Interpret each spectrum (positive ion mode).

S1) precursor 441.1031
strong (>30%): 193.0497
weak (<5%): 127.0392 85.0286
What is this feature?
C19H21O12+; most likely C19H20O12 as [M+H]+. No structure assigned. RT 6.6 min. CE 30.

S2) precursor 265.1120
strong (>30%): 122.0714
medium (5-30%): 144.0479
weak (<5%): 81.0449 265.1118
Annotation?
Peaks explained: 144.0479 C6H10NOS+, 122.0714 C6H8N3+. Composition C12H17N4OS+; not identified further. Class: Diazines. RT 6.7 min. CE 30.

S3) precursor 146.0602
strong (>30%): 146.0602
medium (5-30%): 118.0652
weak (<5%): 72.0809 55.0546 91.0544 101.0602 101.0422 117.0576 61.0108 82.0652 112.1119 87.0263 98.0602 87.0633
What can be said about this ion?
Fragment formulas: 118.0652 C8H8N+, 91.0544 C7H7+. Composition C9H8NO+; not identified further. RT 6.7 min. CE 30.

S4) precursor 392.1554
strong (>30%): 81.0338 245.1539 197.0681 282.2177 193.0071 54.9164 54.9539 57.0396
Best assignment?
No annotation. RT 6.7 min. CE 30.

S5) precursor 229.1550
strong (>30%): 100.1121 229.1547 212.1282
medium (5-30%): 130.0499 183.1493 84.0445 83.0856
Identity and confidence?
Assigned ions: 212.1282 C11H18NO3+, 100.1121 C6H14N+. Composition C11H21N2O3+; not identified further. Class: Carboxylic acids and derivatives. RT 6.7 min. CE 30.

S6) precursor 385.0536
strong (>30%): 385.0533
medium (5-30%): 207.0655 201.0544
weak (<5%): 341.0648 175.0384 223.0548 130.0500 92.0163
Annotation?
C14H18KO10+; most likely C14H18O10 as [M+K]+. No structure assigned. Class: Organooxygen compounds. This ion alone may not settle the call. RT 6.7 min. CE 30.

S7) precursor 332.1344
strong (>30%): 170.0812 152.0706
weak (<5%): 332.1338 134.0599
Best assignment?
Fragment formulas: 170.0812 C8H12NO3+, 152.0706 C8H10NO2+. C14H22NO8+; most likely C14H21NO8 as [M+H]+. No structure assigned. Class: Pyridines and derivatives. RT 6.7 min. CE 30.
Chance of each structure for C14H21NO8 [M+H]+: Pyridoxine + O-Hex, Cc1ncc(COC2OC(CO)C(O)C(O)C2O)c(CO)c1O 0.16 | Cc1ncc(CO)c(CO)c1OC1OC(CO)C(O)C(O)C1O (in silico) 0.05 | something else 0.79

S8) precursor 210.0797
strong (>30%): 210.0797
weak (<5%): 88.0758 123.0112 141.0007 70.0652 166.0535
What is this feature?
Assigned ions: 166.0535 C5H12NO3S+, 123.0112 C3H7O3S+, 88.0758 C4H10NO+, 70.0652 C4H8N+. Composition C7H16NO4S+; not identified further. RT 6.7 min. CE 30.

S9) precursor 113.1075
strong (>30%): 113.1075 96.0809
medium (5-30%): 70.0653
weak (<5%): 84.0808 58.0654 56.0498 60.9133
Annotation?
C6H13N2+; most likely C6H12N2 as [M+H]+. No structure assigned. RT 6.7 min. CE 30.

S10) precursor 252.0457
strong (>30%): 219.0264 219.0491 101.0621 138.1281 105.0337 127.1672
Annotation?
Unassigned. RT 6.7 min. CE 30.

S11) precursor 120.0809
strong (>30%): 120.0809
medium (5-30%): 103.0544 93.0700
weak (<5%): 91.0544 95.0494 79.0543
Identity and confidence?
Composition C8H10N+; not identified further. May be an in-source fragment. RT 6.8 min. CE 30.

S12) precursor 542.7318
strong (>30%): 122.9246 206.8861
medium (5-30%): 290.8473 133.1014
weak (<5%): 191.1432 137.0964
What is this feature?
Unassigned. RT 6.8 min. CE 30.

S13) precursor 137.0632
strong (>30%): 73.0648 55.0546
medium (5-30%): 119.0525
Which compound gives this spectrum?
Assigned ions: 119.0525 C5H11OS+, 73.0648 C4H9O+, 55.0546 C4H7+. C5H13O2S+; most likely C5H12O2S as [M+H]+. No structure assigned. RT 6.8 min. CE 30.

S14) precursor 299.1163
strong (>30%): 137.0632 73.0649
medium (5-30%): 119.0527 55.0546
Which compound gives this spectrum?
Fragment formulas: 137.0632 C5H13O2S+, 119.0527 C5H11OS+, 73.0649 C4H9O+, 55.0546 C4H7+. C11H23O7S+; most likely C11H22O7S as [M+H]+. No structure assigned. RT 6.8 min. CE 30.

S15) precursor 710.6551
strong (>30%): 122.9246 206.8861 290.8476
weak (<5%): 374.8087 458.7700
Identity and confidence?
No annotation. RT 6.9 min. CE 30.

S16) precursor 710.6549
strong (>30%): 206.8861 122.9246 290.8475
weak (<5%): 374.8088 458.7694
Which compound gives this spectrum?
No annotation. RT 6.9 min. CE 30.

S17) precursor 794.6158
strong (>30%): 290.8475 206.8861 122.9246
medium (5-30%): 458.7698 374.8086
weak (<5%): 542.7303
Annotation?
Not annotated. RT 6.9 min. CE 30.

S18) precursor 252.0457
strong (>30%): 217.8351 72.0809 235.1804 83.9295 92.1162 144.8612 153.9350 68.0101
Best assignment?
Unknown. RT 6.9 min. CE 30.

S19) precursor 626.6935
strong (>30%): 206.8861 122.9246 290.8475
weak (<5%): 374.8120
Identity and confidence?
Unknown. RT 7.0 min. CE 30.

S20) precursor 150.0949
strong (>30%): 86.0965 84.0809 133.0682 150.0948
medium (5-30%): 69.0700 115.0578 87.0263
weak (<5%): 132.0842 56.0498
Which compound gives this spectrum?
Assigned ions: 86.0965 C5H12N+, 84.0809 C5H10N+. C6H16NOS+; most likely C6H15NOS as [M+H]+. No structure assigned. RT 7.0 min. CE 30.
Chance of each structure for C6H15NOS [M+H]+: 5-methylsulfinylpentan-1-amine, CS(=O)CCCCCN 0.32 | something else 0.68

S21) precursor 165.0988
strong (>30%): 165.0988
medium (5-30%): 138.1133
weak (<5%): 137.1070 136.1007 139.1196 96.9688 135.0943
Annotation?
Not annotated. RT 7.0 min. CE 30.

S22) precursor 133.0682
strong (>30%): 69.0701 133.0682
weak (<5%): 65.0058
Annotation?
C6H13OS+; most likely C6H12OS as [M+H]+. No structure assigned. RT 7.0 min. CE 30.

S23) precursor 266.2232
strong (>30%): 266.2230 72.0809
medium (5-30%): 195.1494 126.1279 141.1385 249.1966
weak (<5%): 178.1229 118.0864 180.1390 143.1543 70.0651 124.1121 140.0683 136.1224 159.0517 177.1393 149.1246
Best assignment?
Fragment formulas: 249.1966 C15H25N2O+, 195.1494 C11H19N2O+, 178.1229 C11H16NO+, 141.1385 C8H17N2+, 126.1279 C8H16N+, 72.0809 C4H10N+. Best ion formula, uncertain: C15H28N3O+. RT 7.0 min. CE 30.

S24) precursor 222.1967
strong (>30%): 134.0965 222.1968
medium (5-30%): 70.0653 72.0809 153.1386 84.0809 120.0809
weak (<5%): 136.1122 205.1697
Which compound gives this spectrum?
Assigned ions: 134.0965 C9H12N+, 72.0809 C4H10N+, 70.0653 C4H8N+. C13H24N3+; most likely C13H23N3 as [M+H]+. No structure assigned. RT 7.0 min. CE 30.

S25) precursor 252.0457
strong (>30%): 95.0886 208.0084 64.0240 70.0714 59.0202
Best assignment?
No confident match or formula. RT 7.0 min. CE 30.

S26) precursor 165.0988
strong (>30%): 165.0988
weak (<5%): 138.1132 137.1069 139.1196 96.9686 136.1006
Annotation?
Unknown. RT 7.0 min. CE 30.

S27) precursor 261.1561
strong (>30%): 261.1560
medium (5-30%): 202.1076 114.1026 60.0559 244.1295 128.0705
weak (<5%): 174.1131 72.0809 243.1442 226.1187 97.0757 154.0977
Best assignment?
Fragments: 244.1295 C10H18N3O4+, 202.1076 C9H16NO4+, 114.1026 C5H12N3+. C10H21N4O4+; most likely C10H20N4O4 as [M+H]+. No structure assigned. RT 7.1 min. CE 30.
Chance of each structure for C10H20N4O4 [M+H]+: N=C(N)NCCCCNC(CCC(=O)O)C(=O)O 0.24 | something else 0.76

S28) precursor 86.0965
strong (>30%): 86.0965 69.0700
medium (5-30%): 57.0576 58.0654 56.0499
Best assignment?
Fragment formulas: 69.0700 C5H9+, 58.0654 C3H8N+, 56.0499 C3H6N+. Composition C5H12N+; not identified further. RT 7.1 min. CE 30.

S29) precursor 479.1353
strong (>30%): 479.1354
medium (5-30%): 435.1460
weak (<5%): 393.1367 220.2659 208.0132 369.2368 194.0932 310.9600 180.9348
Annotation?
No confident match or formula. RT 7.1 min. CE 30.

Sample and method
Sample origin: Arabidopsis thaliana
MS platform: Thermo Q Exactive HF hybrid Orbitrap
This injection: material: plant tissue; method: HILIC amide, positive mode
Data set: Arabidopsis Nit1 knockout metabolomics
Accession: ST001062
